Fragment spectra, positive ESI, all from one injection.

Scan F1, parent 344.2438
86.060:22[C4H8NO+] 87.044:22[C4H7O2+] 88.076:22[C4H10NO+] 91.054:10[C7H7+] 95.086:5[C7H11+] 103.075:63[C5H11O2+] 107.049:21[C7H7O+] 119.049:100[C8H7O+] 119.070:8[C5H11O3+] 121.065:14[C8H9O+] 134.081:8[C5H12NO3+] 135.044:39[C8H7O2+] 135.080:18[C9H11O+] 149.096:54[C10H13O+ (loss of C8H21NO4)] 159.081:8[C11H11O+ (loss of C7H23NO4)] 160.133:35[C8H18NO2+ (loss of C10H16O3)] 177.091:55[C11H13O2+ (loss of C7H21NO3)] 283.263:6
ID: Ion formula probably C18H34NO5+. Eluted at 10.4 min.

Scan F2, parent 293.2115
81.070:61[C6H9+] 93.070:31[C7H9+] 95.086:100[C7H11+ (loss of C11H18O3)] 107.086:35[C8H11+ (loss of C10H18O3)] 109.101:33[C8H13+ (loss of C10H16O3)] 119.086:27[C9H11+ (loss of C9H18O3)] 121.101:34[C9H13+ (loss of C9H16O3)] 123.080:46[C8H11O+ (loss of C10H18O2)] 133.101:40[C10H13+ (loss of C8H16O3)] 135.117:30[C10H15+ (loss of C8H14O3)] 151.112:33[C10H15O+ (loss of C8H14O2)] 159.117:57[C12H15+ (loss of C6H14O3)] 209.154:29[C13H21O2+ (loss of C5H8O)] 215.179:35[C16H23+ (loss of C2H6O3)] 233.190:72[C16H25O+ (loss of C2H4O2)] 243.174:44[C17H23O+ (loss of CH6O2)] 261.185:57[C17H25O2+ (loss of CH4O)] 293.214:33[C18H29O3+ (precursor)]
ID: Ion formula C18H29O3+; adduct and structure open. Eluted at 10.7 min.

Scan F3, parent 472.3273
117.055:100[C5H9O3+] 121.065:14[C8H9O+] 147.080:5[C10H11O+] 161.081:9[C7H13O4+] 165.091:11[C10H13O2+] 209.117:8[C12H17O3+] 233.190:10[C16H25O+] 277.216:9[C18H29O2+ (loss of C7H17NO5)] 343.175:8[C17H27O7+ (loss of C8H19N)] 472.328:9[C25H46NO7+ (precursor)]
ID: Likely formula C25H42O7 ([M+NH4]+, ion C25H46NO7+). Class: Benzene and substituted derivatives. Eluted at 10.8 min.
Candidates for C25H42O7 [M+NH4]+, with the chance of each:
- COC(=O)COCCOCCOCCOCCOc1ccc(C(C)(C)CC(C)(C)C)cc1 (in silico), p=0.21
- CCCCCCCCc1ccc(OCCOCCOCCOCCOCC(=O)OC)cc1, p=0.04
- none of these, p=0.75

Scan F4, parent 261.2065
85.101:7[C6H13+ (loss of C8H16O4)] 103.039:48[C4H7O3+ (loss of C10H22O)] 117.055:100[C5H9O3+ (loss of C9H20O)] 135.065:21[C5H11O4+ (loss of C9H18)]
ID: Likely formula C14H28O4 ([M+H]+, ion C14H29O4+). Eluted at 10.7 min.

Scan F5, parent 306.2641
87.044:100[C4H7O2+] 89.060:9 101.096:4[C6H13O+] 111.117:26[C8H15+ (loss of C8H21NO4)] 127.112:12[C8H15O+ (loss of C8H21NO3)] 129.127:21[C8H17O+ (loss of C8H19NO3)] 161.117:55[C8H17O3+ (loss of C8H19NO)] 289.237:9[C16H33O4+ (loss of NH3)]
ID: Likely formula C16H32O4 ([M+NH4]+, ion C16H36NO4+). Eluted at 10.8 min.

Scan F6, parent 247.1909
75.044:6[C3H7O2+ (loss of C10H20O2)] 85.101:10[C6H13+ (loss of C7H14O4)] 89.060:22[C4H9O2+ (loss of C9H18O2)] 103.039:65[C4H7O3+ (loss of C9H20O)] 107.070:14[C4H11O3+ (loss of C9H16O)] 117.055:100[C5H9O3+ (loss of C8H18O)] 135.065:37[C5H11O4+ (loss of C8H16)]
ID: Likely formula C13H26O4 ([M+H]+, ion C13H27O4+). Eluted at 10.4 min.

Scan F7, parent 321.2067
81.070:20[C6H9+] 93.070:15[C7H9+] 95.086:18[C7H11+] 107.086:19[C8H11+] 109.101:26[C8H13+] 119.086:14[C9H11+] 121.101:17[C9H13+] 123.117:14[C9H15+ (loss of C10H14O4)] 133.101:17[C10H13+ (loss of C9H16O4)] 145.101:14[C11H13+ (loss of C8H16O4)] 147.117:12[C11H15+ (loss of C8H14O4)] 151.112:19[C10H15O+ (loss of C9H14O3)] 159.117:17[C12H15+ (loss of C7H14O4)] 271.170:13[C18H23O2+ (loss of CH6O2)] 289.180:22[C18H25O3+ (loss of CH4O)] 303.196:12[C19H27O3+ (loss of H2O)] 303.233:26 321.206:100[C19H29O4+ (precursor)]
ID: Ion formula C19H29O4+; adduct and structure open. Eluted at 10.3 min.

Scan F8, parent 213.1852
79.054:8[C6H7+ (loss of C7H18O2)] 81.070:37[C6H9+ (loss of C7H16O2)] 83.049:5[C5H7O+ (loss of C8H18O)] 83.086:44[C6H11+ (loss of C7H14O2)] 85.065:5[C5H9O+ (loss of C8H16O)] 93.070:19[C7H9+ (loss of C6H16O2)] 95.086:26[C7H11+ (loss of C6H14O2)] 97.065:19[C6H9O+ (loss of C7H16O)] 97.101:39[C7H13+ (loss of C6H12O2)] 107.086:43[C8H11+ (loss of C5H14O2)] 109.101:9[C8H13+ (loss of C5H12O2)] 111.080:15[C7H11O+ (loss of C6H14O)] 121.101:34 123.117:8[C9H15+ (loss of C4H10O2)] 125.096:10[C8H13O+ (loss of C5H12O)] 135.117:12[C10H15+ (loss of C3H10O2)] 163.148:100[C12H19+ (loss of CH6O2)] 181.159:37[C12H21O+ (loss of CH4O)]
ID: Ion formula C13H25O2+; adduct and structure open. Eluted at 10.7 min.

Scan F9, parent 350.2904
83.086:21[C6H11+] 87.044:100[C4H7O2+] 89.060:33 95.086:21[C7H11+] 101.096:19[C6H13O+] 107.086:18[C8H11+] 109.101:17[C8H13+] 111.117:61[C8H15+] 115.075:24[C6H11O2+] 129.127:25[C8H17O+] 131.070:82[C6H11O3+] 143.107:22[C8H15O2+] 163.133:22[C8H19O3+ (loss of C10H21NO2)] 171.138:19[C10H19O2+ (loss of C8H21NO3)] 189.149:23[C10H21O3+ (loss of C8H19NO2)] 205.143:77[C10H21O4+ (loss of C8H19NO)] 275.200:21 333.280:19
ID: Likely formula C18H36O5 ([M+NH4]+, ion C18H40NO5+). Eluted at 10.7 min.

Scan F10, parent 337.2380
85.065:36[C5H9O+] 93.070:38[C7H9+] 95.086:92[C7H11+] 105.070:38[C8H9+] 107.086:48[C8H11+] 109.101:48[C8H13+] 113.096:81[C7H13O+] 119.086:36[C9H11+] 121.101:43[C9H13+] 133.101:44[C10H13+] 145.101:42[C11H13+ (loss of C9H20O4)] 175.112:59[C12H15O+ (loss of C8H18O3)] 185.132:41[C14H17+ (loss of C6H16O4)] 201.164:36[C15H21+ (loss of C5H12O4)] 227.179:34[C17H23+ (loss of C3H10O4)] 287.200:100[C19H27O2+ (loss of CH6O2)] 305.211:84[C19H29O3+ (loss of CH4O)] 337.236:39[C20H33O4+ (precursor)]
ID: Ion formula C20H33O4+; adduct and structure open. Eluted at 10.3 min.

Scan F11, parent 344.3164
85.101:3[C6H13+] 88.076:14[C4H10NO+] 103.075:7[C5H11O2+] 107.049:2[C7H7O+] 115.039:2[C5H7O3+] 116.071:5[C5H10NO2+] 123.044:2 134.081:31[C5H12NO3+] 135.080:2[C9H11O+] 165.091:3 193.122:1 221.117:1 253.143:2 281.211:2 284.295:14[C18H38NO+ (loss of C2H4O2)] 309.208:2 326.305:2[C20H40NO2+ (loss of H2O)] 344.316:100[C20H42NO3+ (precursor)]
ID: Likely formula C20H41NO3 ([M+H]+, ion C20H42NO3+). Eluted at 10.3 min.

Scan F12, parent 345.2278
81.070:6[C6H9+] 83.049:17[C5H7O+] 93.070:8[C7H9+] 95.086:7[C7H11+] 97.065:13[C6H9O+] 101.060:23[C5H9O2+] 107.086:8[C8H11+] 109.101:6[C8H13+] 111.044:100[C6H7O2+] 115.075:48[C6H11O2+] 129.055:45[C6H9O3+] 135.117:24[C10H15+] 143.070:35[C7H11O3+] 147.065:12[C6H11O4+ (loss of C12H22O2)] 153.128:35[C10H17O+ (loss of C8H16O5)] 161.081:31[C7H13O4+ (loss of C11H20O2)] 185.154:12[C11H21O2+ (loss of C7H12O4)] 281.175:7[C16H25O4+ (loss of C2H8O2)]
ID: Likely formula C18H32O6 ([M+H]+, ion C18H33O6+). Class: Fatty Acyls. Eluted at 10.5 min.

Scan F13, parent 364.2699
81.070:6[C6H9+] 95.086:4[C7H11+] 103.039:17[C4H7O3+] 107.086:5[C8H11+] 117.055:100[C5H9O3+] 121.101:5[C9H13+] 135.065:22[C5H11O4+] 143.107:42[C8H15O2+] 163.148:13[C12H19+] 181.159:10[C12H21O+ (loss of C6H17NO5)] 225.185:16
ID: Likely formula C18H34O6 ([M+NH4]+, ion C18H38NO6+). Eluted at 10.5 min.

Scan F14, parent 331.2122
81.070:61[C6H9+] 91.054:43[C7H7+] 93.070:52[C7H9+] 95.086:57[C7H11+] 101.060:90[C5H9O2+] 107.086:80[C8H11+] 109.101:71[C8H13+] 119.086:51[C9H11+] 121.101:45[C9H13+] 125.096:45[C8H13O+] 129.055:100[C6H9O3+] 133.101:49[C10H13+ (loss of C7H18O6)] 135.117:53[C10H15+ (loss of C7H16O6)] 145.101:44[C11H13+ (loss of C6H18O6)] 153.128:61[C10H17O+ (loss of C7H14O5)] 203.128:52[C10H19O4+ (loss of C7H12O2)] 299.164:42 313.180:41
ID: Likely formula C17H30O6 ([M+H]+, ion C17H31O6+). Class: Fatty Acyls. Eluted at 10.3 min.

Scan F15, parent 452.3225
81.070:9[C6H9+] 83.086:5[C6H11+] 87.044:6[C4H7O2+] 89.060:5[C4H9O2+] 93.070:5[C7H9+] 95.086:9[C7H11+] 107.086:8[C8H11+] 109.101:7[C8H13+] 117.055:100[C5H9O3+] 121.101:7[C9H13+] 133.101:6[C10H13+] 163.097:5[C7H15O4+] 163.148:17[C12H19+] 181.159:12[C12H21O+] 213.185:7[C13H25O2+] 219.138:6[C14H19O2+] 223.118:12[C9H19O6+] 225.185:76[C14H25O2+]
ID: Likely formula C22H42O8 ([M+NH4]+, ion C22H46NO8+). Eluted at 10.4 min.

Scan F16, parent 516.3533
87.044:5[C4H7O2+] 117.055:100[C5H9O3+] 121.065:13[C8H9O+] 147.080:6[C10H11O+] 161.081:9[C7H13O4+] 165.091:13[C10H13O2+] 172.956:5 209.117:5[C12H17O3+] 233.190:11[C16H25O+] 277.216:16[C18H29O2+] 387.201:5[C19H31O8+ (loss of C8H19N)] 516.355:16[C27H50NO8+ (precursor)]
ID: Likely formula C27H46O8 ([M+NH4]+, ion C27H50NO8+). Class: Benzene and substituted derivatives. Eluted at 10.7 min.
Candidates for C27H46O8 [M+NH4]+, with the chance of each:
- COC(=O)COCCOCCOCCOCCOCCOc1ccc(C(C)(C)CC(C)(C)C)cc1 (in silico), p=0.23
- none of these, p=0.77

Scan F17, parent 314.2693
81.070:9[C6H9+] 91.054:11[C7H7+] 93.070:31[C7H9+] 95.085:7[C7H11+] 107.086:8[C8H11+] 109.101:5[C8H13+] 121.101:6[C9H13+ (loss of C9H23NO3)] 125.096:6[C8H13O+ (loss of C10H23NO2)] 130.159:70[C8H20N+ (loss of C10H16O3)] 133.101:17[C10H13+ (loss of C8H23NO3)] 135.080:5[C9H11O+ (loss of C9H25NO2)] 135.117:5[C10H15+ (loss of C8H21NO3)] 151.112:5[C10H15O+ (loss of C8H21NO2)] 219.211:5[C16H27+ (loss of C2H9NO3)] 247.206:8[C17H27O+ (loss of CH9NO2)] 254.248:14[C16H32NO+ (loss of C2H4O2)] 282.243:100[C17H32NO2+ (loss of CH4O)] 314.270:26[C18H36NO3+ (precursor)]
ID: Likely formula C18H35NO3 ([M+H]+, ion C18H36NO3+). Class: Fatty Acyls. Eluted at 10.5 min.

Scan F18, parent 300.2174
81.070:28[C6H9+] 93.070:13[C7H9+] 95.086:40[C7H11+] 109.065:12[C7H9O+ (loss of C9H21NO3)] 121.065:15[C8H9O+ (loss of C8H21NO3)] 123.080:16[C8H11O+ (loss of C8H19NO3)] 157.101:12[C12H13+ (loss of C4H17NO4)] 159.117:49[C12H15+ (loss of C4H15NO4)] 173.133:37[C13H17+ (loss of C3H13NO4)] 177.128:17 183.117:17[C14H15+ (loss of C2H15NO4)] 191.143:24[C13H19O+ (loss of C3H11NO3)] 201.127:52[C14H17O+ (loss of C2H13NO3)] 219.138:100[C14H19O2+ (loss of C2H11NO2)] 223.169:14[C14H23O2+ (loss of C2H7NO2)] 233.154:26[C15H21O2+ (loss of CH9NO2)] 251.165:31[C15H23O3+ (loss of CH7NO)] 254.199:22
ID: Likely formula C16H26O4 ([M+NH4]+, ion C16H30NO4+). Eluted at 10.4 min.

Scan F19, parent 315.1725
97.065:4[C6H9O+] 125.060:12 153.055:10 157.086:5 185.081:4 203.047:100[C8H12O4P+ (loss of C8H16)] 259.110:83[C12H20O4P+ (loss of C4H8)]
ID: Likely formula C16H27O4P ([M+H]+, ion C16H28O4P+). Class: Organic phosphoric acids and derivatives. Eluted at 10.5 min.
Candidates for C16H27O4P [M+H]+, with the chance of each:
- COP(=O)(OC)Oc1ccc(C(C)(C)C)cc1C(C)(C)C (in silico), p=0.19
- none of these, p=0.81

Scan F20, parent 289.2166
81.070:21[C6H9+] 85.065:100[C5H9O+] 95.086:24[C7H11+ (loss of C12H18O2)] 105.070:21[C8H9+ (loss of C11H20O2)] 109.101:30[C8H13+ (loss of C11H16O2)] 119.086:24[C9H11+ (loss of C10H18O2)] 133.101:37[C10H13+ (loss of C9H16O2)] 145.101:24[C11H13+ (loss of C8H16O2)] 159.117:27[C12H15+ (loss of C7H14O2)] 187.148:22[C14H19+ (loss of C5H10O2)] 197.133:25 211.148:19[C16H19+ (loss of C3H10O2)] 215.143:35[C15H19O+ (loss of C4H10O)] 229.159:32[C16H21O+ (loss of C3H8O)] 253.196:20[C19H25+ (loss of 2 H2O)] 257.154:25 271.206:60[C19H27O+ (loss of H2O)] 289.216:96[C19H29O2+ (precursor)]
ID: Ion formula C19H29O2+; adduct and structure open. Eluted at 10.5 min.

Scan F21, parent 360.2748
81.070:13[C6H9+] 83.086:10[C6H11+] 85.065:10[C5H9O+] 93.070:9[C7H9+] 95.086:14[C7H11+] 107.086:11[C8H11+] 109.101:12[C8H13+] 111.044:17[C6H7O2+] 113.096:8[C7H13O+] 121.101:9[C9H13+] 127.112:9[C8H15O+] 129.055:9[C6H9O3+] 135.117:8[C10H15+] 153.091:9[C9H13O2+] 167.107:9[C10H15O2+ (loss of C9H23NO3)] 217.143:12[C11H21O4+ (loss of C8H17NO)] 243.196:100[C14H27O3+ (loss of C5H11NO2)] 279.196:11[C17H27O3+ (loss of C2H11NO2)]
ID: Ion formula C19H38NO5+; adduct and structure open. Eluted at 10.6 min.

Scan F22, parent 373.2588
81.070:22[C6H9+] 83.049:18[C5H7O+] 95.086:18[C7H11+] 101.060:20[C5H9O2+] 111.044:100[C6H7O2+] 111.117:13[C8H15+] 115.075:46[C6H11O2+] 119.086:13[C9H11+] 121.101:13[C9H13+] 129.055:43[C6H9O3+] 143.070:43[C7H11O3+] 143.107:13[C8H15O2+] 157.102:16[C12H13+] 161.081:42[C7H13O4+] 163.148:18[C12H19+] 169.101:13[C13H13+] 181.159:15[C12H21O+ (loss of C8H16O5)] 197.133:15[C15H17+ (loss of C5H20O6)]
ID: Likely formula C20H36O6 ([M+H]+, ion C20H37O6+). Class: Fatty Acyls. Eluted at 10.8 min.

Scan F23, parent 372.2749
81.070:36[C6H9+] 93.070:34[C7H9+] 95.086:40[C7H11+] 107.086:23[C8H11+] 109.101:32[C8H13+] 121.101:41[C9H13+] 133.101:30[C10H13+] 135.117:35[C10H15+] 147.117:23[C11H15+] 175.112:25[C12H15O+ (loss of C8H23NO4)] 255.175:46[C18H23O+ (loss of C2H15NO4)] 273.185:100[C18H25O2+ (loss of C2H13NO3)] 277.216:30[C18H29O2+ (loss of C2H9NO3)] 283.263:57[C18H35O2+ (loss of C2H3NO3)] 287.201:47[C19H27O2+ (loss of CH11NO3)] 291.195:35[C18H27O3+ (loss of C2H11NO2)] 305.211:67[C19H29O3+ (loss of CH9NO2)] 323.222:64[C19H31O4+ (loss of CH7NO)]
ID: Likely formula C20H34O5 ([M+NH4]+, ion C20H38NO5+). Eluted at 10.6 min.

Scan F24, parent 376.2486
81.070:35[C6H9+] 91.054:29[C7H7+] 95.086:31[C7H11+] 105.070:58[C8H9+] 107.086:20[C8H11+] 109.101:47[C8H13+] 119.086:32[C9H11+] 131.086:23[C10H11+] 133.101:32[C10H13+] 143.085:21[C11H11+] 145.101:49[C11H13+] 157.101:28[C12H13+] 177.091:35[C11H13O2+ (loss of C11H21NO2)] 197.132:22[C15H17+ (loss of C7H17NO4)] 231.138:22[C15H19O2+ (loss of C7H15NO2)] 243.138:89[C16H19O2+ (loss of C6H15NO2)] 257.154:37[C17H21O2+ (loss of C5H13NO2)] 299.200:100[C20H27O2+ (loss of C2H7NO2)]
ID: Likely formula C22H30O4 ([M+NH4]+, ion C22H34NO4+). Eluted at 10.5 min.

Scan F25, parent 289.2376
87.044:100[C4H7O2+] 89.060:11 111.117:21[C8H15+ (loss of C8H18O4)] 127.112:18[C8H15O+ (loss of C8H18O3)] 129.127:13[C8H17O+ (loss of C8H16O3)] 161.117:21[C8H17O3+ (loss of C8H16O)]
ID: Likely formula C16H32O4 ([M+H]+, ion C16H33O4+). Eluted at 10.8 min.

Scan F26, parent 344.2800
81.070:5[C6H9+] 85.101:4[C6H13+] 93.070:4[C7H9+] 95.086:6[C7H11+] 109.101:5[C8H13+] 113.096:6[C7H13O+] 121.101:4[C9H13+] 151.112:5[C10H15O+ (loss of C9H23NO3)] 165.128:9[C11H17O+ (loss of C8H21NO3)] 244.199:6 277.216:50[C18H29O2+ (loss of CH9NO2)] 295.227:100[C18H31O3+ (loss of CH7NO)] 309.243:11[C19H33O3+ (loss of H2O + NH3)]
ID: Ion formula C19H38NO4+; adduct and structure open. Class: Fatty Acyls. Eluted at 10.6 min.

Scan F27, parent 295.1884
81.070:31[C6H9+] 83.086:23[C6H11+] 93.070:27[C7H9+] 95.086:42[C7H11+] 107.086:50[C8H11+ (loss of C7H17NaO4)] 109.101:57[C8H13+ (loss of C7H15NaO4)] 121.101:28[C9H13+ (loss of C6H15NaO4)] 123.080:23[C8H11O+ (loss of C7H17NaO3)] 133.101:34[C10H13+ (loss of C5H15NaO4)] 135.117:21[C10H15+ (loss of C5H13NaO4)] 147.117:23[C11H15+ (loss of C4H13NaO4)] 149.096:26[C10H13O+ (loss of C5H15NaO3)] 151.075:23[C9H11O2+ (loss of C6H17NaO2)] 151.112:25[C10H15O+ (loss of C5H13NaO3)] 167.107:68[C10H15O2+ (loss of C5H13NaO2)] 179.143:22[C12H19O+ (loss of C3H9NaO3)] 263.200:37 295.188:100[C15H28NaO4+ (precursor)]
ID: Likely formula C15H28O4 ([M+Na]+, ion C15H28NaO4+). Class: Fatty Acyls. Another ion of the same compound would help confirm this. Eluted at 10.7 min.

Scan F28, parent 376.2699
81.070:8[C6H9+] 83.086:6[C6H11+] 87.044:8[C4H7O2+] 93.070:5[C7H9+] 95.086:10[C7H11+] 97.101:8[C7H13+] 101.060:67[C5H9O2+] 107.086:8[C8H11+] 109.101:7[C8H13+] 115.039:15[C5H7O3+] 121.101:6[C9H13+] 125.096:6[C8H13O+] 129.055:100[C6H9O3+] 133.101:6[C10H13+] 163.148:28[C12H19+] 181.159:31[C12H21O+ (loss of C7H17NO5)] 203.128:4[C10H19O4+ (loss of C9H19NO2)] 213.185:44[C13H25O2+ (loss of C6H13NO4)]
ID: Likely formula C19H34O6 ([M+NH4]+, ion C19H38NO6+). Class: Fatty Acyls. Eluted at 10.7 min.

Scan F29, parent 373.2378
81.070:80[C6H9+] 83.086:83[C6H11+] 93.070:42[C7H9+] 95.086:62[C7H11+] 105.070:49[C8H9+] 109.101:49[C8H13+] 111.080:64[C7H11O+] 119.086:41[C9H11+] 139.075:38[C8H11O2+] 143.086:39[C11H11+] 157.101:68[C12H13+] 159.117:39[C12H15+] 169.101:46[C13H13+] 183.117:49[C14H15+ (loss of C9H18O4)] 189.112:100[C9H17O4+ (loss of C14H16)] 197.133:65[C15H17+ (loss of C8H16O4)] 253.195:48[C19H25+ (loss of C4H8O4)] 373.236:47[C23H33O4+ (precursor)]
ID: Ion formula C23H33O4+; adduct and structure open. Class: Prenol lipids. Eluted at 10.8 min.

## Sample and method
Source given for the study: environmental samples
Mass spectrometer: Q Exactive
Preparation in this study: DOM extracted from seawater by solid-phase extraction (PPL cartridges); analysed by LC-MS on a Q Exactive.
This injection: material: coral reef seawater dissolved organic matter; method: Q Exactive LC-MS; extract: solid-phase extraction (PPL); setting: coral reef
Dataset: DOM - Curacao Coral Reef
